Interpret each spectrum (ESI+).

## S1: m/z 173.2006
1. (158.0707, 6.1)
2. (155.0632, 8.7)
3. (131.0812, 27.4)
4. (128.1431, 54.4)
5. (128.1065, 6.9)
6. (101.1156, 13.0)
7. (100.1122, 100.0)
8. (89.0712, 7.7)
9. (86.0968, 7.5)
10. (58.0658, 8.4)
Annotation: Ion C10H25N2+, likely [M+H]+ of C10H24N2; structure open. Class: Organonitrogen compounds. Confidence 0.96. Retention 496 s.
Peak assignments: 128.1431 = C8H18N+ (loss of C2H7N); 100.1122 = C6H14N+ (loss of C4H11N); 86.0968 = C5H12N+ (loss of C5H13N); 58.0658 = C3H8N+ (loss of C7H17N)

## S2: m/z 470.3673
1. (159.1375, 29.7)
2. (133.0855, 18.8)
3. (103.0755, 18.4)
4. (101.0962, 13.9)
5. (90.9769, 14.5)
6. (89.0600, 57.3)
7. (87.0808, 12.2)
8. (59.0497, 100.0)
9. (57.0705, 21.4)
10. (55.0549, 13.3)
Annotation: Ion C23H52NO8+, likely [M+NH4]+ of C23H48O8; structure open. Class: Organooxygen compounds. Confidence 0.94. Retention 279 s.
Structure candidates for C23H48O8 [M+NH4]+, most likely first: CCCCOCCCOCCOCCOCCOCCOCCOCCOCCCC (in silico): 8%; CCCCCOCCOCCOCCOCCOCCOCCOCCOCCCC: 4%; other: 88%
Peak assignments: 159.1375 = C9H19O2+; 133.0855 = C6H13O3+; 103.0755 = C5H11O2+; 101.0962 = C6H13O+; 89.0600 = C4H9O2+; 87.0808 = C5H11O+; 59.0497 = C3H7O+; 57.0705 = C4H9+; 55.0549 = C4H7+

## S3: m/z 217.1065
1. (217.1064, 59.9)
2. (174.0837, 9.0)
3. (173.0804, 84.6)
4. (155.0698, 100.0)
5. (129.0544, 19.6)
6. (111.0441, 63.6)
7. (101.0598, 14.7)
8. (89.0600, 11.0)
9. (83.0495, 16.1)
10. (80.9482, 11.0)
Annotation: Composition C10H17O5+; not identified further. Confidence 0.99. Retention 160 s.
Peak assignments: 217.1064 = C10H17O5+ (precursor); 173.0804 = C8H13O4+ (loss of C2H4O); 155.0698 = C8H11O3+ (loss of C2H6O2); 129.0544 = C6H9O3+ (loss of C4H8O2); 111.0441 = C6H7O2+ (loss of C4H10O3); 101.0598 = C5H9O2+ (loss of C5H8O3); 89.0600 = C4H9O2+ (loss of C6H8O3); 83.0495 = C5H7O+ (loss of C5H10O4)

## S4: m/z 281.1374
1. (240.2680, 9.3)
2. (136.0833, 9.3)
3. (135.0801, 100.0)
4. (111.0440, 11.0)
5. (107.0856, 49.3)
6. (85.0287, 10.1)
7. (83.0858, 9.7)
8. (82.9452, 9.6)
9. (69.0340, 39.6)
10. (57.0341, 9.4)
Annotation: Composition C15H21O5+; not identified further. Confidence 1.00. Retention 286 s.
Structure candidates for C15H22O6 [M+H-H2O]+, most likely first: Cc1ccc(C2OC(CO)C(O)C(C(O)CO)O2)cc1C: 27%; Cc1ccc(C2OCC(O)C(C(O)C(O)CO)O2)cc1C: 9%; Cc1ccc(C2OCC(O)C(C(O)C(O)CO)O2)c(C)c1: 7%; other: 57%
Peak assignments: 135.0801 = C9H11O+ (loss of C6H10O4); 111.0440 = C6H7O2+ (loss of C9H14O3); 107.0856 = C8H11+ (loss of C7H10O5); 85.0287 = C4H5O2+ (loss of C11H16O3); 83.0858 = C6H11+ (loss of C9H10O5); 69.0340 = C4H5O+; 57.0341 = C3H5O+

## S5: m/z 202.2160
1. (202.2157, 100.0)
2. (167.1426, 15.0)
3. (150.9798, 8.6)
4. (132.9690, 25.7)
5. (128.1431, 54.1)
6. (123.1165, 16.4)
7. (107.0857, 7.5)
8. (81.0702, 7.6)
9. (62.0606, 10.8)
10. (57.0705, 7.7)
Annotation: Composition C12H28NO+; not identified further. Confidence 0.95. Retention 227 s.
Peak assignments: 202.2157 = C12H28NO+ (precursor); 128.1431 = C8H18N+ (loss of C4H10O); 81.0702 = C6H9+ (loss of C6H19NO); 62.0606 = C2H8NO+ (loss of C10H20); 57.0705 = C4H9+ (loss of C8H19NO)

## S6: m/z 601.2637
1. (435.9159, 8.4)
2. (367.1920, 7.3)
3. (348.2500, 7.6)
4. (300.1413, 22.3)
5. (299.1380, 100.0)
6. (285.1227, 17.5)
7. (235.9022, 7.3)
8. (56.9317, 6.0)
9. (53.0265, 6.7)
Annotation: Ion C33H37N4O7+, likely [M+H]+ of C33H36N4O7; structure open. Class: Tetrapyrroles and derivatives. Confidence 0.92. Retention 252 s.
Structure candidates for C33H36N4O7 [M+H]+, most likely first: C=CC1=C(C)C(=Cc2[nH]c(Cc3[nH]c(C=C4NC(=O)C(C)=C4C=C)c(C)c3CCC(=O)O)c(CCC(=O)O)c2C)[NH+]([O-])C1=O: 5%; C=CC1=C(C)C(=Cc2[nH]c(Cc3[nH]c(C4OC45NC(=O)C(C)=C5C=C)c(C)c3CCC(=O)O)c(CCC(=O)O)c2C)NC1=O: 4%; C=CC1=C(C)C(=Cc2[nH]c(Cc3[nH]c(C=C4NC(=O)C(C)=C4C4CO4)c(C)c3CCC(=O)O)c(CCC(=O)O)c2C)NC1=O (in silico): 4%; other: 87%
Peak assignments: 367.1920 = C24H23N4+; 299.1380 = C17H19N2O3+; 285.1227 = C16H17N2O3+

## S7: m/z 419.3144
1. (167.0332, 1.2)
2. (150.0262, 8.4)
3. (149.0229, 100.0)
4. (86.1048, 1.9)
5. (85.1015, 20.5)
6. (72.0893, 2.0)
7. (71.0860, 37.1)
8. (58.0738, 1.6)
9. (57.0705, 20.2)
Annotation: No confident match or formula. Retention 466 s.

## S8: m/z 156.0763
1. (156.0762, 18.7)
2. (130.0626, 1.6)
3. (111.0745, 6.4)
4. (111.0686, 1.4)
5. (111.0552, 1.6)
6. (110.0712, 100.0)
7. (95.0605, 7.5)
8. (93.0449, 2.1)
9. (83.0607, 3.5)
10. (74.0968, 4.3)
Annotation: [M+H]+ of C6H9N3O2: histidine, NC(Cc1c[nH]cn1)C(=O)O. Class: Carboxylic acids and derivatives. Confidence 0.91. Retention 14 s.
Structure candidates for C6H9N3O2 [M+H]+, most likely first: histidine, NC(Cc1c[nH]cn1)C(=O)O: 91%; other: 9%
Peak assignments: 156.0762 = C6H10N3O2+ (precursor); 110.0712 = C5H8N3+ histidine immonium; 95.0605 = C5H7N2+ (loss of CH3NO2)

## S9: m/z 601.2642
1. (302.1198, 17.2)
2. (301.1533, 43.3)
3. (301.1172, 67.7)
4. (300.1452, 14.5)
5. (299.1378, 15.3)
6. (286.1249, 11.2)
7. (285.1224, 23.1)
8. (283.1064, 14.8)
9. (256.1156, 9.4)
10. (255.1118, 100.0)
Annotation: Ion C33H37N4O7+, likely [M+H]+ of C33H36N4O7; structure open. Class: Tetrapyrroles and derivatives. Confidence 0.95. Retention 189 s.
Peak assignments: 301.1533 = C17H21N2O3+; 301.1172 = C16H17N2O4+; 299.1378 = C17H19N2O3+; 285.1224 = C16H17N2O3+; 283.1064 = C16H15N2O3+; 255.1118 = C15H15N2O2+

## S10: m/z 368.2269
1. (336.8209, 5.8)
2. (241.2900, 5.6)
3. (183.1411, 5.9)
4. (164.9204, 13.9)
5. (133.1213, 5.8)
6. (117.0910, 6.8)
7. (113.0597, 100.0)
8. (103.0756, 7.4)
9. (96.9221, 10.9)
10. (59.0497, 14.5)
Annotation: Ion C16H34NO8+, likely [M+NH4]+ of C16H30O8; structure open. Confidence 0.95. Retention 188 s.
Structure candidates for C16H30O8 [M+NH4]+, most likely first: C=C(C)C(=O)OCCOCCOCCOCCOCCOCCO: 24%; other: 76%
Peak assignments: 133.1213 = C7H17O2+; 117.0910 = C6H13O2+; 113.0597 = C6H9O2+; 103.0756 = C5H11O2+; 59.0497 = C3H7O+

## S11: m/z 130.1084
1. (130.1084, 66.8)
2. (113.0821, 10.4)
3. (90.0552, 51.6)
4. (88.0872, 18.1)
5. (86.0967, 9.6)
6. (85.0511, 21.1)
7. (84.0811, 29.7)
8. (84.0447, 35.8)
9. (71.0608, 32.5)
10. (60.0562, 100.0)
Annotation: Ion C4H12N5+, likely [M+H]+ of C4H11N5; structure open. Class: Organonitrogen compounds. Confidence 0.95. Retention 17 s.
Peak assignments: 130.1084 = C4H12N5+ (precursor); 113.0821 = C4H9N4+ (loss of NH3); 88.0872 = C3H10N3+ (loss of CH2N2); 71.0608 = C3H7N2+ (loss of CH5N3)

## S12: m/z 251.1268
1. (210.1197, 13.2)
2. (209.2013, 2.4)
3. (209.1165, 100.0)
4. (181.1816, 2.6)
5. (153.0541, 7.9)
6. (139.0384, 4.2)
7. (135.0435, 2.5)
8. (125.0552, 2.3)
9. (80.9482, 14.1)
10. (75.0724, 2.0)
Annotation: Composition C14H19O4+; not identified further. Confidence 1.00. Retention 235 s.
Structure candidates, most likely first: CCCCCc1oc(CCC(=O)O)c(C(=O)O)c1C as [M+H-H2O]+: 12%; (7-methoxy-2,2-dimethyl-3,4-dihydrochromen-6-yl) acetate, COc1cc2c(cc1OC(C)=O)CCC(C)(C)O2 as [M+H]+: 10%; other: 78%
Peak assignments: 209.1165 = C12H17O3+ (loss of C2H2O); 153.0541 = C8H9O3+ (loss of C6H10O); 139.0384 = C7H7O3+ (loss of C7H12O)

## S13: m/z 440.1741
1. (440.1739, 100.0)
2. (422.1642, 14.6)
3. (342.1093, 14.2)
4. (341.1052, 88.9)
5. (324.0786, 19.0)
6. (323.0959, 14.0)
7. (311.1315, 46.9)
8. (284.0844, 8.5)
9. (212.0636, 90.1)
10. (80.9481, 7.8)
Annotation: Ion C16H27N5NaO8+, likely [M+Na]+ of C16H27N5O8; structure open. Confidence 0.98. Retention 27 s.
Structure candidates for C16H27N5O8 [M+Na]+, most likely first: CC(C)C(NC(=O)CNC(=O)C(CC(N)=O)NC(=O)CCC(N)C(=O)O)C(=O)O (in silico): 11%; other: 89%
Peak assignments: 440.1739 = C16H27N5NaO8+ (precursor); 422.1642 = C16H25N5NaO7+ (loss of H2O); 323.0959 = C11H16N4NaO6+ (loss of C5H11NO2); 311.1315 = C11H20N4NaO5+ (loss of C5H7NO3); 284.0844 = C9H15N3NaO6+ (loss of C7H12N2O2); 212.0636 = C6H11N3NaO4+

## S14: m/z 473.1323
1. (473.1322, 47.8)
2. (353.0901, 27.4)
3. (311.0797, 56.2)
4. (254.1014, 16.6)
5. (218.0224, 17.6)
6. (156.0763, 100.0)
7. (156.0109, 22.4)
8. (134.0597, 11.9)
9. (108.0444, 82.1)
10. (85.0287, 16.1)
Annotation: Ion C18H25N4O9S+, likely [M+H]+ of C18H24N4O9S; structure open. Class: Benzene and substituted derivatives. Confidence 0.98. Retention 166 s.
Structure candidates for C18H24N4O9S [M+H]+, most likely first: COc1cc(NS(=O)(=O)c2ccc(NC3OC(CO)C(O)C(O)C3O)cc2)nc(OC)n1 (in silico): 18%; other: 82%
Peak assignments: 473.1322 = C18H25N4O9S+ (precursor); 311.0797 = C12H15N4O4S+ (loss of C6H10O5); 254.1014 = C12H16NO5+; 156.0763 = C6H10N3O2+; 156.0109 = C6H6NO2S+; 134.0597 = C8H8NO+; 108.0444 = C6H6NO+; 85.0287 = C4H5O2+

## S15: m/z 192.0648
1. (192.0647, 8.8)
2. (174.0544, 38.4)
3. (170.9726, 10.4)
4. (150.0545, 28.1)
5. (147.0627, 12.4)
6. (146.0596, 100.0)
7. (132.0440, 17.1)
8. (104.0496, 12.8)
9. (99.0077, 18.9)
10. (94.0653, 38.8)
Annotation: Composition C10H10NO3+; not identified further. Confidence 1.00. Retention 30 s.
Peak assignments: 192.0647 = C10H10NO3+ (precursor); 174.0544 = C10H8NO2+ (loss of H2O); 150.0545 = C8H8NO2+ (loss of C2H2O); 146.0596 = C9H8NO+ (loss of CH2O2); 132.0440 = C8H6NO+ (loss of C2H4O2); 104.0496 = C7H6N+ (loss of C3H4O3); 99.0077 = C4H3O3+ (loss of C6H7N); 94.0653 = C6H8N+ (loss of C4H2O3)

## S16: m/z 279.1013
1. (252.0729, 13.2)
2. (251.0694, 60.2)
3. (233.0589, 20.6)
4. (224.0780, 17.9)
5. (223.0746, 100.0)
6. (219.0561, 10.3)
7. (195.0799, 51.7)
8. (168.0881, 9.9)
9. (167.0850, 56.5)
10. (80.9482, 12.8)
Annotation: Ion C18H15O3+, likely [M+H]+ of C18H14O3; structure open. Confidence 0.96. Retention 321 s.
Structure candidates for C18H14O3 [M+H]+, most likely first: 2-ethoxy-3-phenylnaphthalene-1,4-dione, CCOC1=C(c2ccccc2)C(=O)c2ccccc2C1=O: 34%; 2-ethoxy-6-phenylnaphthalene-1,4-dione, CCOC1=CC(=O)c2cc(-c3ccccc3)ccc2C1=O: 12%; 2-(4-ethoxyphenyl)naphthalene-1,4-dione, CCOc1ccc(C2=CC(=O)c3ccccc3C2=O)cc1: 5%; 2-ethoxy-5-phenylnaphthalene-1,4-dione, CCOC1=CC(=O)c2c(cccc2-c2ccccc2)C1=O: 3%; other: 46%
Peak assignments: 251.0694 = C16H11O3+ (loss of C2H4); 233.0589 = C16H9O2+ (loss of C2H6O); 223.0746 = C15H11O2+ (loss of C3H4O); 195.0799 = C14H11O+ (loss of C4H4O2); 167.0850 = C13H11+ (loss of C5H4O3)

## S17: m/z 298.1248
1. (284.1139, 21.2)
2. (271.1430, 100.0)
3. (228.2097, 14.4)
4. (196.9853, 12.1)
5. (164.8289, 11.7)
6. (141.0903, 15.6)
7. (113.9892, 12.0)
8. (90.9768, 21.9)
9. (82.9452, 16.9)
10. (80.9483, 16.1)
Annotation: No confident match or formula. Retention 229 s.

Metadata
Organism or sample type: Homo sapiens
MS platform: Q Exactive
Study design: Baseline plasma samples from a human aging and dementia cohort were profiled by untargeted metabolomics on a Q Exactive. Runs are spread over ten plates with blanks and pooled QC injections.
Material: blood plasma
Study: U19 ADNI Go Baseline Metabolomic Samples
